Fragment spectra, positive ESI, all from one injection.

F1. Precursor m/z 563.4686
90.977 (7), 107.967 (2), 111.044 (4), 153.054 (10, C8H9O3+), 181.049 (8, C9H9O4+), 181.122 (4, C11H17O2+), 191.106 (8, C12H15O2+), 209.117 (100, C12H17O3+), 210.120 (11), 219.102 (4, C13H15O3+), 237.112 (85, C13H17O4+), 238.115 (12), 293.175 (11, C17H25O4+), 447.347 (5, C28H47O4+)
Interpretation: Likely formula C35H62O5 ([M+H]+, ion C35H63O5+). Confidence 0.95. Retention 11.9 min.

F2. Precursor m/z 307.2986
85.101 (6, C6H13+), 95.086 (7, C7H11+), 107.085 (3, C8H11+), 111.080 (7, C7H11O+), 125.096 (10, C8H13O+), 129.987 (7), 135.116 (3, C10H15+), 139.112 (20, C9H15O+), 153.128 (5, C10H17O+), 167.143 (15, C11H19O+), 181.159 (9, C12H21O+), 195.174 (14, C13H23O+), 209.190 (9, C14H25O+), 223.206 (14, C15H27O+), 237.222 (6, C16H29O+), 251.237 (10, C17H31O+), 265.252 (12, C18H33O+), 307.299 (100, precursor)
Interpretation: Best ion formula, uncertain: C21H39O+. Confidence 0.56. Retention 12.0 min.

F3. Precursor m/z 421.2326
80.948 (9), 82.945 (1), 85.101 (2, C6H13+), 89.060 (4, C4H9O2+), 90.977 (15), 133.086 (3, C6H13O3+), 146.982 (39, C2H5NaO4P+), 158.964 (8), 195.123 (5), 203.044 (7, C6H13NaO4P+), 216.923 (7), 218.920 (1), 221.055 (12, C6H15NaO5P+), 226.951 (5), 321.143 (30, C12H27NaO6P+), 322.147 (6), 341.265 (2), 421.233 (100, precursor)
Interpretation: Likely formula C18H39O7P ([M+Na]+, ion C18H39NaO7P+). Likely class: Organic phosphoric acids and derivatives. Confidence 0.93. Retention 12.0 min.
Chance of each structure for C18H39O7P [M+Na]+: Tri(butoxyethyl)phosphate, CCCCOCCOP(=O)(OCCOCCCC)OCCOCCCC 16%; other 84%

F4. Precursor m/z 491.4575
81.070 (3), 90.977 (5), 95.085 (3), 154.123 (9, C9H16NO+), 171.149 (6, C9H19N2O+), 210.185 (100, C13H24NO+), 211.189 (15), 227.212 (18, C13H27N2O+), 228.215 (3), 474.431 (5, C31H56NO2+), 491.456 (3, precursor)
Interpretation: Likely formula C31H58N2O2 ([M+H]+, ion C31H59N2O2+). Confidence 0.73. Retention 12.1 min.

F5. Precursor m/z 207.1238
80.948 (4), 81.042 (5), 83.060 (15, C4H7N2+), 107.061 (3), 124.087 (34, C6H10N3+), 125.071 (4, C6H9N2O+), 125.082 (2), 148.087 (36, C8H10N3+), 149.071 (6, C8H9N2O+), 149.091 (3), 150.066 (8, C7H8N3O+), 165.114 (100, C8H13N4+), 166.098 (41, C8H12N3O+), 166.118 (12), 167.080 (8), 167.101 (5), 190.097 (10, C10H12N3O+), 207.125 (34, precursor)
Interpretation: Ion formula C10H15N4O+; adduct and structure open. Confidence 1.00. Retention 12.3 min.

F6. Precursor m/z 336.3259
81.070 (91, C6H9+), 83.086 (61, C6H11+), 90.977 (50), 93.070 (24, C7H9+), 95.086 (100, C7H11+), 97.101 (56, C7H13+), 107.086 (25, C8H11+), 109.101 (68, C8H13+), 121.101 (37, C9H13+), 123.117 (38, C9H15+), 133.101 (27, C10H13+), 135.117 (25, C10H15+), 147.117 (21, C11H15+), 158.964 (31), 301.288 (41, C22H37+), 319.299 (68, C22H39O+), 320.303 (25), 336.327 (37, precursor)
Interpretation: Likely formula C22H41NO ([M+H]+, ion C22H42NO+). Confidence 0.94. Retention 12.3 min.

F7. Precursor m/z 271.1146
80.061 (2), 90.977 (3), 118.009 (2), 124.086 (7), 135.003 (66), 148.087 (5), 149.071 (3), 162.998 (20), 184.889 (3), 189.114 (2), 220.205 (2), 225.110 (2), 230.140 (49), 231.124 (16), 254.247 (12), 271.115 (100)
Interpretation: No confident match or formula. Retention 12.3 min.

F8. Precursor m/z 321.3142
81.070 (31, C6H9+), 83.086 (39, C6H11+), 85.101 (7, C6H13+), 93.070 (8, C7H9+), 95.086 (40, C7H11+), 97.101 (42, C7H13+), 107.086 (8, C8H11+), 109.101 (29, C8H13+), 111.117 (20, C8H15+), 121.101 (17, C9H13+), 123.117 (14, C9H15+), 125.132 (6, C9H17+), 135.117 (17, C10H15+), 149.132 (11, C11H17+), 184.889 (17), 303.304 (22, C22H39+), 304.308 (9), 321.315 (100, precursor)
Interpretation: Ion formula C22H41O+; adduct and structure open. Likely class: Fatty Acyls. Confidence 1.00. Retention 12.5 min.

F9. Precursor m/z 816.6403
77.100 (3), 85.101 (18, C6H13+), 87.044 (19, C4H7O2+), 89.060 (100, C4H9O2+), 90.976 (6), 97.101 (8, C7H13+), 98.065 (3), 117.091 (7, C6H13O2+), 133.086 (58, C6H13O3+), 158.964 (3), 175.096 (4), 177.112 (15, C8H17O4+), 226.952 (7), 244.219 (4), 256.148 (3), 446.939 (3), 739.829 (4)
Interpretation: Likely formula C42H86O13 ([M+NH4]+, ion C42H90NO13+). Likely class: Organooxygen compounds. Confidence 0.94. Retention 12.5 min.
Chance of each structure for C42H86O13 [M+NH4]+: CCCCCCCCCCCCCCCCCCOCCOCCOCCOCCOCCOCCOCCOCCOCCOCCOCCOCCO 30%; other 70%

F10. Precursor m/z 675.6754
81.070 (16, C6H9+), 83.086 (24, C6H11+), 95.086 (19, C7H11+), 97.101 (26, C7H13+), 109.101 (13, C8H13+), 111.080 (7, C7H11O+), 111.117 (15, C8H15+), 114.091 (10, C6H12NO+), 121.101 (12, C9H13+), 123.117 (7, C9H15+), 128.107 (7, C7H14NO+), 135.117 (14, C10H15+), 149.133 (12, C11H17+), 303.304 (21, C22H39+), 321.315 (31, C22H41O+), 322.318 (8), 338.341 (100, C22H44NO+), 339.345 (27)
Interpretation: Ion formula C44H87N2O2+; adduct and structure open. Confidence 0.99. Retention 12.5 min.

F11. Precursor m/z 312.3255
83.086 (1, C6H11+), 85.101 (1, C6H13+), 88.076 (9, C4H10NO+), 90.977 (5), 97.101 (1, C7H13+), 100.076 (1, C5H10NO+), 102.091 (6, C5H12NO+), 107.967 (5), 116.107 (2, C6H14NO+), 130.123 (1, C7H16NO+), 158.964 (2), 175.954 (1), 312.326 (100, precursor)
Interpretation: Likely formula C20H41NO ([M+H]+, ion C20H42NO+). Confidence 0.97. Retention 12.6 min.
Chance of each structure for C20H41NO [M+H]+: Icosanamide, CCCCCCCCCCCCCCCCCCCC(N)=O 22%; N-octadecylacetamide, CCCCCCCCCCCCCCCCCCNC(C)=O 4%; other 74%

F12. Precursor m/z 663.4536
87.044 (5), 327.078 (28, C18H16O4P+), 328.081 (5), 383.141 (47, C22H24O4P+), 384.144 (11), 439.203 (62, C26H32O4P+), 440.207 (20), 495.266 (100, C30H40O4P+), 496.269 (38), 551.328 (46, C34H48O4P+), 552.331 (22), 607.391 (26, C38H56O4P+), 608.394 (15), 663.454 (5, precursor)
Interpretation: [M+H]+, C42H63O4P, CC(C)(C)c1cc(C(C)(C)C)ccc1OP(=O)(Oc1ccc(C(C)(C)C)cc1C(C)(C)C)Oc1ccc(C(C)(C)C)cc1C(C)(C)C, Tris(2,4-di-tert-butylphenyl)phosphate [level 2] A positional isomer or stereoisomer could give the same spectrum. Class: Organic phosphoric acids and derivatives. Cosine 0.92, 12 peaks. Retention 12.7 min.

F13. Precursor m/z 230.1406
82.065 (2, C5H8N+), 107.060 (3, C6H7N2+), 118.949 (2), 120.965 (1), 121.973 (3), 124.087 (5, C6H10N3+), 148.087 (14, C8H10N3+), 148.977 (5), 149.071 (7), 149.082 (2, C7H9N4+), 165.962 (5), 171.993 (4), 172.087 (3, C10H10N3+), 189.113 (16, C10H13N4+), 190.097 (4), 190.116 (2), 213.114 (4, C12H13N4+), 230.140 (100, precursor)
Interpretation: Ion formula C12H16N5+; adduct and structure open. Confidence 0.94. Retention 13.1 min.

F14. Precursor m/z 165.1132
83.060 (12, C4H7N2+), 107.060 (43, C6H7N2+), 108.064 (4), 124.087 (100, C6H10N3+), 125.071 (9), 125.082 (6, C5H9N4+), 148.087 (51, C8H10N3+), 149.090 (5), 165.114 (30, precursor)
Interpretation: Ion formula C8H13N4+; adduct and structure open. Confidence 1.00. Retention 13.1 min.

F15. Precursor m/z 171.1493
81.070 (2), 83.086 (17, C6H11+), 84.089 (2), 89.071 (90, C3H9N2O+), 89.940 (2), 90.074 (3), 107.950 (2), 109.101 (3), 116.071 (8), 116.972 (19), 118.968 (2), 130.966 (10), 147.969 (2), 148.977 (18), 153.092 (2), 171.149 (100, precursor)
Interpretation: Likely formula C9H18N2O ([M+H]+, ion C9H19N2O+). Confidence 0.95. Retention 15.0 min.

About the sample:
MS platform: Q Exactive
Method: positive mode
Run type: blank
Study: Marine DOM Hawaii K-Bay Survey
